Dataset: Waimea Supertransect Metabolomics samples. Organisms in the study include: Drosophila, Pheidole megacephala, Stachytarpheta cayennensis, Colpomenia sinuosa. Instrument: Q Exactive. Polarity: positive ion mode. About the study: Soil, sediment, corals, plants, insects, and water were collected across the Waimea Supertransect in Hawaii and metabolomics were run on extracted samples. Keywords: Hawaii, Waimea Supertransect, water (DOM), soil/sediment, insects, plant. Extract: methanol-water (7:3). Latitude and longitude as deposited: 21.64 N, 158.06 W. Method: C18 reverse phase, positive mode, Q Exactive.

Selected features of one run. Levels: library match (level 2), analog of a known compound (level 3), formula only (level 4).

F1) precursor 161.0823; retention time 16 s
strong (>30%): 161.0823 [C8H9N4+ precursor] 120.0560 [C6H6N3+] 93.0453 [C5H5N2+]
medium (5-30%): 134.0716 [C7H8N3+] 121.0637 [C6H7N3+•] 119.0607 [C7H7N2+] 96.0450 95.0608 [C5H7N2+] 92.0501 [C6H6N+] 79.0298 [C4H3N2+]
Result: Composition C8H9N4+; not identified further. (p = 1.00)

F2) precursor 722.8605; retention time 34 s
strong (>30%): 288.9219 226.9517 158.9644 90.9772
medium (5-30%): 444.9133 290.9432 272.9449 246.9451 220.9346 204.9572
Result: Unassigned.

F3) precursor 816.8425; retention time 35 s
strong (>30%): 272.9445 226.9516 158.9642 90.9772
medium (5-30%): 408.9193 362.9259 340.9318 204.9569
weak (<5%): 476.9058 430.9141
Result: Not annotated.

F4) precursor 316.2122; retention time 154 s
strong (>30%): 316.2118 [C16H30NO5+ precursor] 102.0918 [C5H12NO+]
medium (5-30%): 123.1170 [C9H15+] 81.0706 [C6H9+]
weak (<5%): 184.1694 128.1072 115.0391 95.0860 84.0812 [C5H10N+]
Result: Likely formula C16H29NO5 ([M+H]+, ion C16H30NO5+). Likely class: Fatty Acyls. (p = 0.91).
Structure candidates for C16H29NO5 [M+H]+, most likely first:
  COC(=O)CCC(=O)OCCN1C(C)(C)CC(O)CC1(C)C: 0.11
  CC1(C)CC(OC(=O)CCCC(=O)O)CC(C)(C)N1CCO (in silico): 0.03
  COC(=O)CCC(=O)OC1CC(C)(C)N(CCO)C(C)(C)C1 (in silico): 0.03
  other: 0.83

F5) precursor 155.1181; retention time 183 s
strong (>30%): 128.1073 [C7H14NO+] 113.9640 86.0607 [C4H8NO+]
medium (5-30%): 155.1180 [C8H15N2O+ precursor] 109.1018 97.0654 [C6H9O+] 95.0862 [C7H11+] 90.9484
weak (<5%): 95.0494 85.9463
Result: Likely formula C8H14N2O ([M+H]+, ion C8H15N2O+). (p = 0.90).
Structure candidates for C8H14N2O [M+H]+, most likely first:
  4-propan-2-ylmorpholine-3-carbonitrile, CC(C)N1CCOCC1C#N: 0.14
  2-methyl-2-morpholin-4-ylpropanenitrile, CC(C)(C#N)N1CCOCC1: 0.03
  other: 0.83

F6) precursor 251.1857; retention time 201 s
strong (>30%): 117.0914 [C6H13O2+]
medium (5-30%): 251.1853 [C12H27O5+ precursor] 175.1332 [C9H19O3+] 99.0807 [C6H11O+]
weak (<5%): 131.9538
Result: Likely formula C12H26O5 ([M+H]+, ion C12H27O5+). Likely class: Organooxygen compounds. (p = 0.99).
Structure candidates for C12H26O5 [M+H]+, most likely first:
  CC(O)COCC(C)OC(C)COCC(C)O: 0.29
  Tetrapropylene glycol, CC(O)COC(C)COC(C)COC(C)CO: 0.18
  CC(O)COC(C)COCC(C)OCC(C)O: 0.17
  1-[2-[2-(2-hydroxypropoxy)propoxy]propoxy]propan-2-ol, CC(O)COCC(C)OCC(C)OCC(C)O: 0.09
  3-[3-[3-(3-hydroxypropoxy)propoxy]propoxy]propan-1-ol, OCCCOCCCOCCCOCCCO: 0.09
  other: 0.18

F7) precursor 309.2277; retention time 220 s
strong (>30%): 117.0913 [C6H13O2+]
medium (5-30%): 309.2266 [C15H33O6+ precursor] 245.0692 175.1334 [C9H19O3+] 145.9129 141.0153 90.9775
Result: Likely formula C15H32O6 ([M+H]+, ion C15H33O6+). Likely class: Organooxygen compounds. (p = 0.94).
Structure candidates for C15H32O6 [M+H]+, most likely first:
  PPG (5), CC(O)COC(C)COC(C)COC(C)COC(C)CO: 0.19
  OCCCOCCCOCCCOCCCOCCCO: 0.10
  CC(O)COCC(C)OC(C)COCC(C)OC(C)CO: 0.08
  CC(O)COC(C)COCC(C)OCC(C)OCC(C)O: 0.05
  CC(O)COCC(C)OCC(C)OCC(C)OCC(C)O (in silico): 0.03
  other: 0.55

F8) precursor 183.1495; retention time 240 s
strong (>30%): 156.1384 [C9H18NO+] 100.0762 [C5H10NO+]
medium (5-30%): 183.1494 [C10H19N2O+ precursor] 85.0654 [C5H9O+] 83.0499 [C5H7O+]
weak (<5%): 113.9639
Result: Composition C10H19N2O+; not identified further. (p = 0.99)

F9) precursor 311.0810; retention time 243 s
strong (>30%): 311.0809 [C12H15N4O4S+ precursor] 156.0768 [C6H10N3O2+] 156.0114 [C6H6NO2S+]
medium (5-30%): 245.1033 [C12H13N4O2+] 218.0231 [C6H8N3O4S+] 108.0448 [C6H6NO+] 92.0500 [C6H6N+]
weak (<5%): 230.0798 155.0689 154.0612 [C6H8N3O2+]
Result: Putatively Sulfadimethoxine (C12H14N4O4S, [M+H]+): COc1cc(NS(=O)(=O)c2ccc(N)cc2)nc(OC)n1 A positional isomer or stereoisomer could give the same spectrum. Class: Benzenoids > Benzene and substituted derivatives.

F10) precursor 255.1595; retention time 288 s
strong (>30%): 195.1382 [C12H19O2+]
medium (5-30%): 255.1589 [C14H23O4+ precursor] 167.1432 [C11H19O+] 151.1482 [C11H19+] 149.1326 [C11H17+] 139.0755 [C8H11O2+] 137.0963 [C9H13O+] 109.1016 [C8H13+] 95.0861 [C7H11+]
weak (<5%): 125.0965 [C8H13O+]
Result: Likely formula C14H22O4 ([M+H]+, ion C14H23O4+). (p = 0.91)

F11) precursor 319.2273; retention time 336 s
strong (>30%): 301.2164 [C20H29O2+] 283.2059 [C20H27O+]
medium (5-30%): 265.1954 [C20H25+] 259.2054 [C18H27O+] 255.2100 173.1326 [C13H17+] 149.0964 [C10H13O+] 137.0963 [C9H13O+] 133.1014 [C10H13+] 121.1015 [C9H13+]
Result: Composition C20H31O3+; not identified further. (p = 1.00)

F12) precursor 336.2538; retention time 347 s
strong (>30%): 301.2164 [C20H29O2+] 241.1955 [C18H25+] 183.1382 [C11H19O2+] 167.1068 [C10H15O2+] 133.1014 [C10H13+] 123.1171 [C9H15+] 119.0859 [C9H11+] 93.0704 [C7H9+]
medium (5-30%): 147.1169 [C11H15+] 139.1119 [C9H15O+]
Result: Composition C20H34NO3+; not identified further. (p = 1.00)

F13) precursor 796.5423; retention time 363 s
strong (>30%): 277.2162 [C18H29O2+] 133.0861 [C6H13O3+] 89.0603 [C4H9O2+] 87.0447 [C4H7O2+]
medium (5-30%): 233.1900 [C16H25O+] 177.1124 [C8H17O4+] 165.0911 [C10H13O2+] 147.0805 [C10H11O+] 131.0707 [C6H11O3+] 121.0652 [C8H9O+]
Result: Likely formula C40H74O14 ([M+NH4]+, ion C40H78NO14+). Likely class: Benzene and substituted derivatives. (p = 0.94).
Structure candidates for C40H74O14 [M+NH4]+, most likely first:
  Triton X-100.13, CC(C)(C)CC(C)(C)c1ccc(OCCOCCOCCOCCOCCOCCOCCOCCOCCOCCOCCOCCOCCO)cc1: 0.48
  CCCCCCCCc1ccc(OCCOCCOCCOCCOCCOCCOCCOCCOCCOCCOCCOCCOCCO)cc1: 0.15
  other: 0.37

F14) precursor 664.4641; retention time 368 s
strong (>30%): 277.2164 [C18H29O2+] 233.1902 133.0862 [C6H13O3+] 89.0603 [C4H9O2+]
medium (5-30%): 647.4388 [C34H63O11+] 177.1126 [C8H17O4+] 165.0913 [C10H13O2+] 147.0806 [C10H11O+] 121.0651 [C8H9O+] 87.0447 [C4H7O2+]
Result: Level 3: related to the [M+NH4]+ ion of Nonoxynol-9, CCCCCCCCCc1ccc(OCCOCCOCCOCCOCCOCCOCCOCCOCCO)cc1, with +CH2O (+30.0106 Da). That gives C34H62O11 ([M+NH4]+). The link is tentative.

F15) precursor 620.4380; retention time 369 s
strong (>30%): 277.2163 [C18H29O2+] 233.1902 [C16H25O+] 133.0861 [C6H13O3+] 89.0603 [C4H9O2+]
medium (5-30%): 603.4100 [C32H59O10+] 177.1127 [C8H17O4+] 165.0913 [C10H13O2+] 147.0805 [C10H11O+] 121.0651 [C8H9O+] 87.0447 [C4H7O2+]
Result: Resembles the [M+NH4]+ spectrum of Nonoxynol-9 (CCCCCCCCCc1ccc(OCCOCCOCCOCCOCCOCCOCCOCCOCCO)cc1, m/z 634.4525); the precursor differs by -CH2. Likely C32H58O10, observed as [M+NH4]+. Suggests one CH2 fewer (demethylated form or lower homolog). The formula is firmer than the structure.

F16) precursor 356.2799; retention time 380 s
strong (>30%): 227.1279 [C12H19O4+] 165.0912 [C10H13O2+] 121.0651 [C8H9O+]
medium (5-30%): 139.0755 [C8H11O2+] 133.0861 93.0705 [C7H9+] 89.0603
weak (<5%): 209.1176 147.0803 95.0497
Result: Composition C20H38NO4+; not identified further. Likely class: Benzene and substituted derivatives. (p = 1.00)

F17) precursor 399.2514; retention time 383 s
strong (>30%): 299.1619 [C12H28O6P+] 199.0731 [C6H16O5P+]
medium (5-30%): 399.2520 [C18H40O7P+ precursor] 143.0109 [C2H8O5P+] 125.0004 [C2H6O4P+] 101.0965 [C6H13O+] 98.9848 [H4O4P+] 83.0861 [C6H11+]
weak (<5%): 309.2014 225.0871
Result: [M+H]+ of Tri(butoxyethyl)phosphate (C18H39O7P); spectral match. CCCCOCCOP(=O)(OCCOCCCC)OCCOCCCC. Class: Organic acids and derivatives / Organic phosphoric acids and derivatives.

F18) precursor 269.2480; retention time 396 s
strong (>30%): 137.1327 [C10H17+] 123.1171 [C9H15+] 109.1016 [C8H13+] 95.0861 [C7H11+]
medium (5-30%): 163.1480 149.1329 121.1016 [C9H13+] 107.0860 [C8H11+] 83.0862 [C6H11+] 81.0704 [C6H9+]
Result: Likely formula C17H32O2 ([M+H]+, ion C17H33O2+). (p = 0.83)

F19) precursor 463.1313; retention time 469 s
strong (>30%): 299.0617 [C16H13NO3S+•] 225.0430 223.0637
medium (5-30%): 355.0703 [C19H10F3N2O2+] 285.0109 281.0511 [C16H11NO2S+•] 227.0219 167.0553 [C6H12FO2S+] 149.0455 91.0582 [C4H11S+]
Result: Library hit: CC1CN(c2ccc(OC(F)(F)F)cc2)CC(C)N1S(=O)(=O)c1cccc2c1CC(C(=O)O)C2; C23H25F3N2O5S; [M+H-2H2O]+.

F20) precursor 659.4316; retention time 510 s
strong (>30%): 109.1016 [C8H13+]
medium (5-30%): 157.1013 [C12H13+] 149.0962 [C10H13O+] 147.0806 [C10H11O+] 145.1013 [C11H13+] 135.0806 [C9H11O+] 133.1014 [C10H13+] 121.1014 [C9H13+] 119.0859 [C9H11+] 107.0860 [C8H11+]
Result: [M+H]+, C42H58O6, CC(=O)OC1CC(C)(C)C(=C=CC(C)=CC=CC(C)=CC=CC=C(C)C=CC=C(C)C(=O)CC23OC2(C)CC(O)CC3(C)C)C(C)(O)C1, Fucoxanthin [level 2]. Compound class: Prenol lipids.
